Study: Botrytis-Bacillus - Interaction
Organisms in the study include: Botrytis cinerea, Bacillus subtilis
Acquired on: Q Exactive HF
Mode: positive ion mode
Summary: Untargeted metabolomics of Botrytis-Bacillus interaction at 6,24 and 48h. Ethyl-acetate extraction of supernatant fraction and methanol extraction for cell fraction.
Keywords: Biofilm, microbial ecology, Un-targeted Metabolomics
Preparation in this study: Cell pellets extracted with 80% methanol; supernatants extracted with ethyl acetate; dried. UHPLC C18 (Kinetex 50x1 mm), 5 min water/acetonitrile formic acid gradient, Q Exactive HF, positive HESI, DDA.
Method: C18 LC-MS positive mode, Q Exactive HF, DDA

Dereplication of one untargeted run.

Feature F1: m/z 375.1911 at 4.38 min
1) 69.0342 3.9
2) 69.0705 11.5 "C5H9+"
3) 86.0967 3.3
4) 91.0546 3.9
5) 114.0552 66.6 "C5H8NO2+"
6) 118.0657 2.3
7) 120.0809 8.1 "C8H10N+"
8) 126.0550 2.3
9) 131.0492 3.9
10) 146.0602 4.5 "C9H8NO+"
11) 170.0959 2.8
12) 182.1175 58.4 "C10H16NO2+"
13) 188.1068 4.6 "C12H14NO+"
14) 198.0914 4.6 "C13H12NO+"
15) 210.1119 5.3 "C11H16NO3+"
16) 216.1018 100.0 "C13H14NO2+"
17) 218.2440 10.2
18) 218.2705 2.0
19) 244.0967 45.4 "C14H14NO3+"
20) 329.1856 2.6
ID: C20H27N2O5+; most likely C20H26N2O5 as [M+H]+. No structure assigned. Likely class: Carboxylic acids and derivatives. (p = 0.82)

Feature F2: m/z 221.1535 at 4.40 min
1) 55.0550 4.3 "C4H7+"
2) 57.0706 3.6
3) 67.0548 6.5 "C5H7+"
4) 69.0705 3.2
5) 73.0474 17.7
6) 79.0548 9.0 "C6H7+"
7) 81.0702 10.1 "C6H9+"
8) 91.0584 38.5
9) 93.0704 10.7 "C7H9+"
10) 95.0859 18.0 "C7H11+"
11) 105.0701 31.5 "C8H9+"
12) 107.0858 9.0 "C8H11+"
13) 109.0649 3.7
14) 109.1015 6.3 "C8H13+"
15) 119.0857 39.8 "C9H11+"
16) 121.1012 5.4 "C9H13+"
17) 123.0806 13.0 "C8H11O+ (loss of C6H10O)"
18) 123.1169 4.4 "C9H15+ (loss of C5H6O2)"
19) 133.0650 7.7 "C9H9O+ (loss of C5H12O)"
20) 133.1013 16.3 "C10H13+ (loss of C4H8O2)"
21) 137.0600 2.2
22) 137.0961 7.1 "C9H13O+ (loss of C5H8O)"
23) 147.0803 6.8 "C10H11O+ (loss of C4H10O)"
24) 147.1169 6.6 "C11H15+ (loss of C3H6O2)"
25) 151.0753 19.2 "C9H11O2+ (loss of C5H10)"
26) 161.0959 2.3
27) 161.1328 4.5 "C12H17+ (loss of C2H4O2)"
28) 165.0911 5.7 "C10H13O2+ (loss of C4H8)"
29) 175.1480 38.3 "C13H19+ (loss of CH2O2)"
30) 193.1587 100.0 "C13H21O+ (loss of CO)"
31) 193.1788 4.3
32) 203.1439 7.9 "C14H19O+ (loss of H2O)"
33) 221.1535 20.6 "precursor"
ID: Ion formula C14H21O2+; adduct and structure open. (p = 1.00)

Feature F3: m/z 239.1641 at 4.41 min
1) 57.0705 2.1 "C4H9+ from *CCCC"
2) 67.0549 3.6 "C5H7+"
3) 79.0548 3.4 "C6H7+"
4) 81.0704 4.0 "C6H9+"
5) 91.0547 3.7 "C7H7+"
6) 93.0703 4.9 "C7H9+"
7) 95.0859 8.6 "C7H11+"
8) 105.0702 12.5 "C8H9+"
9) 107.0859 4.2 "C8H11+"
10) 109.0654 2.3 "C7H9O+"
11) 109.1016 2.1 "C8H13+"
12) 119.0858 21.7 "C9H11+"
13) 121.1012 2.4
14) 123.0804 6.8 "C8H11O+"
15) 123.1169 3.0 "C9H15+"
16) 133.0651 5.4
17) 133.1011 10.4 "C10H13+"
18) 137.0962 4.3 "C9H13O+"
19) 147.0803 5.4
20) 147.1169 3.8 "C11H15+ (loss of C3H8O3)"
21) 151.0753 19.0 "C9H11O2+ (loss of C5H12O)"
22) 165.0909 6.5 "C10H13O2+ (loss of C4H10O)"
23) 175.1482 38.8 "C13H19+ (loss of CH2O2 + H2O)"
24) 193.1380 2.1
25) 193.1586 100.0 "C13H21O+ (loss of CH2O2)"
26) 203.1433 8.6 "C14H19O+ (loss of 2 H2O)"
27) 221.1536 69.4 "C14H21O2+ (loss of H2O)"
28) 221.7631 5.6
ID: Neutral formula C14H22O3 ([M+H]+); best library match 3,4-Dimethyl-5-pentyl-2-furanpropanoic acid, SMILES CCCCCc1oc(CCC(=O)O)c(C)c1C. Regioisomers cannot be ruled out by MS2. Belongs to Lipids and lipid-like molecules / Fatty Acyls.

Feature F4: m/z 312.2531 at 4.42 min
1) 52.0278 4.0
2) 57.0704 11.1 "C4H9+"
3) 74.0970 100.0 "C4H12N+"
4) 218.8257 15.9
5) 218.8529 23.1
6) 229.0768 4.5
7) 300.0855 4.1
ID: Ion formula C18H34NO3+; adduct and structure open. (p = 0.92)

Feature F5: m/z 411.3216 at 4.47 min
1) 56.0503 4.7 "C3H6N+"
2) 72.0812 7.4 "C4H10N+"
3) 93.9470 4.3
4) 98.0603 13.8 "C5H8NO+"
5) 136.1117 8.0 "C9H14N+"
6) 138.0429 4.4
7) 144.0653 8.9 "C6H10NO3+"
8) 163.1707 5.3
9) 164.1075 6.1 "C10H14NO+"
10) 182.1173 8.5 "C10H16NO2+"
11) 182.1903 100.0 "C12H24N+"
12) 200.1279 46.6 "C10H18NO3+"
13) 220.1768 23.9
14) 363.3004 7.3 "C22H39N2O2+ (loss of CH4O2)"
15) 371.8330 4.6
16) 381.3108 30.7 "C22H41N2O3+ (loss of CH2O)"
17) 411.3205 24.7 "precursor"
ID: Ion formula C23H43N2O4+; adduct and structure open. (p = 0.97)

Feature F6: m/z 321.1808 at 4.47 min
1) 62.0905 4.1
2) 69.0705 9.0 "C5H9+"
3) 72.0815 4.6 "C4H10N+"
4) 133.0889 3.8
5) 134.0963 8.6 "C9H12N+"
6) 140.1434 28.0 "C9H18N+"
7) 148.1119 40.8 "C10H14N+"
8) 162.0911 25.8 "C10H12NO+"
9) 176.1072 47.4 "C11H14NO+"
10) 207.1122 10.3 "C11H15N2O2+"
11) 219.1148 5.7
12) 247.1801 11.6 "C15H23N2O+ (loss of C2H2O3)"
13) 274.7823 4.9
14) 275.1753 100.0 "C16H23N2O2+ (loss of CH2O2)"
15) 321.1772 7.7
ID: Ion formula C17H25N2O4+; adduct and structure open. Likely class: Carboxylic acids and derivatives. (p = 0.99)

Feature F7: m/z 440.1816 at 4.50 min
1) 86.0968 14.4 "C5H12N+"
2) 114.0557 6.9 "C5H8NO2+"
3) 182.1173 18.9 "C10H16NO2+"
4) 221.0707 29.7 "C14H9N2O+"
5) 235.0867 23.9 "C15H11N2O+"
6) 237.0645 8.9
7) 238.0737 45.2 "C14H10N2O2+•"
8) 240.1946 7.3
9) 251.0811 14.0 "C15H11N2O2+"
10) 253.0947 5.9
11) 263.0821 67.8 "C16H11N2O2+"
12) 267.0769 7.5 "C15H11N2O3+"
13) 281.0917 9.5 "C16H13N2O3+"
14) 291.0761 22.6 "C17H11N2O3+"
15) 303.3288 6.7
16) 309.0869 100.0 "C17H13N2O4+"
17) 309.1817 6.6
18) 327.0966 11.1
19) 380.1605 14.8 "C21H22N3O4+ (loss of C2H4O2)"
20) 394.1771 28.6 "C22H24N3O4+ (loss of CH2O2)"
ID: C23H26N3O6+; most likely C23H25N3O6 as [M+H]+. No structure assigned. (p = 0.93)

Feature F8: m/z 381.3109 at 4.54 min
1) 56.0502 4.1 "C3H6N+"
2) 72.0813 4.1 "C4H10N+"
3) 74.0607 3.2 "C3H8NO+"
4) 83.0497 5.3 "C5H7O+"
5) 98.0604 32.6 "C5H8NO+"
6) 107.0854 1.6
7) 126.0552 3.4 "C6H8NO2+"
8) 126.0916 1.7
9) 136.1120 7.9 "C9H14N+"
10) 144.0654 3.4 "C6H10NO3+"
11) 154.1226 5.1 "C9H16NO+"
12) 164.1069 19.9 "C10H14NO+"
13) 181.1334 28.6 "C10H17N2O+"
14) 182.1180 6.1 "C10H16NO2+"
15) 182.1903 66.8 "C12H24N+"
16) 200.1280 13.2 "C10H18NO3+"
17) 218.0710 3.5
18) 317.2944 1.6
19) 363.3001 8.9 "C22H39N2O2+ (loss of H2O)"
20) 381.3108 100.0 "precursor"
ID: C22H41N2O3+; most likely C22H40N2O3 as [M+H]+. No structure assigned. (p = 0.87).
Ranked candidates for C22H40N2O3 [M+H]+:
  CC1(C)CC2(CC(C)(C)N1O)OC1(CCCCCCCCCCC1)NC2=O, p=0.29
  CC1(C)CC2(CC(C)(CO)N1)OC1(CCCCCCCCCCC1)NC2=O (in silico), p=0.04
  not listed, p=0.67

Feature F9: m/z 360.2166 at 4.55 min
1) 67.0547 3.4
2) 81.0701 7.3 "C6H9+"
3) 91.0542 2.6
4) 93.0701 6.0 "C7H9+"
5) 107.0858 3.1
6) 120.0809 100.0 "C8H10N+"
7) 136.9880 2.0
8) 149.0589 2.8
9) 149.1326 2.9
10) 156.0802 4.2 "C11H10N+"
11) 159.1169 2.8
12) 166.0863 45.3 "C9H12NO2+"
13) 185.0700 3.1
14) 200.0705 3.2
15) 212.1439 3.5
16) 220.1981 11.8
17) 220.2250 4.9
18) 258.1478 9.5
19) 303.3438 2.8
20) 314.2086 3.2
ID: Ion formula C21H30NO4+; adduct and structure open. Likely class: Carboxylic acids and derivatives. (p = 1.00)

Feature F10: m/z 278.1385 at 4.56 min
1) 57.0706 33.3 "C4H9+"
2) 85.0653 13.3 "C5H9O+"
3) 86.0968 8.5 "C5H12N+"
4) 91.0543 4.7 "C7H7+"
5) 120.0810 100.0 "C8H10N+"
6) 149.0598 2.3
7) 166.0863 22.1 "C9H12NO2+"
8) 220.2702 8.8
9) 232.1331 7.1 "C14H18NO2+ (loss of CH2O2)"
10) 278.1380 6.3 "precursor"
ID: C15H20NO4+; most likely C15H19NO4 as [M+H]+. No structure assigned. Likely class: Carboxylic acids and derivatives. (p = 0.99).
Ranked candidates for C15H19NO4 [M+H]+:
  CC(C)CC(=O)C(=O)NC(Cc1ccccc1)C(=O)O (in silico), p=0.15
  CCC(C)C(=O)C(=O)NC(Cc1ccccc1)C(=O)O (in silico), p=0.03
  not listed, p=0.82

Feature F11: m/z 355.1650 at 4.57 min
1) 91.0576 3.2
2) 108.0446 2.1
3) 117.0700 4.5 "C9H9+"
4) 132.0809 2.5
5) 134.0965 31.1 "C9H12N+"
6) 150.0913 3.3
7) 162.0913 100.0 "C10H12NO+"
8) 174.1276 45.9 "C12H16N+"
9) 182.0968 3.9
10) 190.0854 5.5
11) 210.0911 9.1 "C14H12NO+"
12) 281.1653 15.3 "C18H21N2O+ (loss of C2H2O3)"
13) 285.0101 2.6
14) 309.1594 63.1 "C19H21N2O2+ (loss of CH2O2)"
15) 309.2003 3.0
16) 355.1664 2.9 "precursor"
ID: C20H23N2O4+; most likely C20H22N2O4 as [M+H]+. No structure assigned. Likely class: Carboxylic acids and derivatives. (p = 0.98)

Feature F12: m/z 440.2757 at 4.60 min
1) 70.0658 28.3 "C4H8N+"
2) 72.0812 7.7 "C4H10N+"
3) 84.8701 4.5
4) 86.0969 96.4 "C5H12N+"
5) 91.0555 4.4
6) 116.0709 100.0 "C5H10NO2+"
7) 120.0810 15.5 "C8H10N+"
8) 176.1797 4.5
9) 184.1331 8.5 "C10H18NO2+"
10) 242.0855 5.1
11) 306.2178 5.2 "C17H28N3O2+"
12) 334.4132 5.2
ID: C22H38N3O6+; most likely C22H37N3O6 as [M+H]+. No structure assigned. Likely class: Carboxylic acids and derivatives. (p = 0.93)

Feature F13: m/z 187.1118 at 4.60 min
1) 55.9351 13.3
2) 81.0704 4.3 "C6H9+"
3) 83.0859 4.0 "C6H11+"
4) 88.0221 12.9
5) 90.9481 6.9
6) 91.0549 8.1 "C7H7+ (loss of C6H8O)"
7) 105.0338 100.0 "C7H5O+ (loss of C6H10)"
8) 105.9351 4.8
9) 108.9582 2.1
10) 109.0649 6.1 "C7H9O+ (loss of C6H6)"
11) 113.9633 2.4
12) 117.0695 2.2
13) 118.9426 2.8
14) 123.9452 4.2
15) 128.9508 3.2
16) 136.9529 3.6
17) 141.0694 4.3 "C11H9+ (loss of C2H6O)"
18) 143.0851 4.0
19) 146.9614 5.0
20) 153.9561 3.2
21) 163.9406 3.6
22) 169.1010 5.3 "C13H13+ (loss of H2O)"
23) 181.9511 7.3
24) 187.1114 28.4 "precursor"
ID: Ion formula C13H15O+; adduct and structure open. (p = 0.99)

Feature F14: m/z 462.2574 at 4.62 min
1) 138.0525 11.6 "C5H9NNaO2+"
2) 206.1148 4.6
3) 218.2361 11.8
4) 218.2627 20.2
5) 251.1372 5.8 "C11H20N2NaO3+"
6) 252.1213 15.3 "C11H19NNaO4+"
7) 303.3140 3.1
8) 303.3455 3.0
9) 326.3304 2.8
10) 365.2046 56.8 "C17H30N2NaO5+ (loss of C5H7NO)"
11) 425.2287 2.9
12) 462.2570 100.0 "precursor"
ID: C22H37N3NaO6+; most likely C22H37N3O6 as [M+Na]+. No structure assigned. Likely class: Carboxylic acids and derivatives. (p = 0.94)

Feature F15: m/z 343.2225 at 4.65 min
1) 55.0549 3.6
2) 57.0706 6.6 "C4H9+"
3) 72.0814 55.6 "C4H10N+"
4) 85.0651 10.1 "C5H9O+"
5) 86.0969 100.0 "C5H12N+"
6) 118.0862 5.9 "C5H12NO2+"
7) 130.0653 3.2
8) 132.1021 39.2 "C6H14NO2+"
9) 142.8702 2.5
10) 160.9633 3.2
11) 184.1331 18.1 "C10H18NO2+"
12) 237.9419 2.7
13) 257.1058 3.1
14) 268.7920 3.0
15) 311.1964 3.4
16) 336.1267 3.2
ID: C17H31N2O5+; most likely C17H30N2O5 as [M+H]+. No structure assigned. Likely class: Carboxylic acids and derivatives. (p = 0.97)

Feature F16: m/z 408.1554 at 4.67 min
1) 206.0839 4.9
2) 235.0855 3.1
3) 263.0813 100.0 "C16H11N2O2+"
4) 281.0920 49.0 "C16H13N2O3+"
5) 309.0867 72.4 "C17H13N2O4+ (loss of C5H9NO)"
6) 362.1483 10.9
7) 390.1445 2.7
8) 408.1548 20.6 "precursor"
ID: C22H22N3O5+; most likely C22H21N3O5 as [M+H]+. No structure assigned. (p = 0.96).
Ranked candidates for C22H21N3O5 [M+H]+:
  CC(C)C(NC(=O)c1cc2c([nH]c3ccccc32)c(-c2ccc(CO)o2)n1)C(=O)O (in silico), p=0.23
  not listed, p=0.77

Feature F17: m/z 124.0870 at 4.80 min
1) 67.0548 5.9 "C5H7+ (loss of CH3N3)"
2) 83.0610 14.6 "C4H7N2+ (loss of C2H3N)"
3) 119.8601 6.2
4) 124.0870 100.0 "precursor"
ID: Ion formula C6H10N3+; adduct and structure open. (p = 0.98)

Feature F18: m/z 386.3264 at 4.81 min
1) 57.0705 12.9 "C4H9+"
2) 61.9445 4.5
3) 74.0970 100.0 "C4H12N+"
4) 224.0112 15.8
5) 352.2165 3.9
6) 370.1615 4.1
ID: Ion formula C22H44NO4+; adduct and structure open. (p = 0.99)
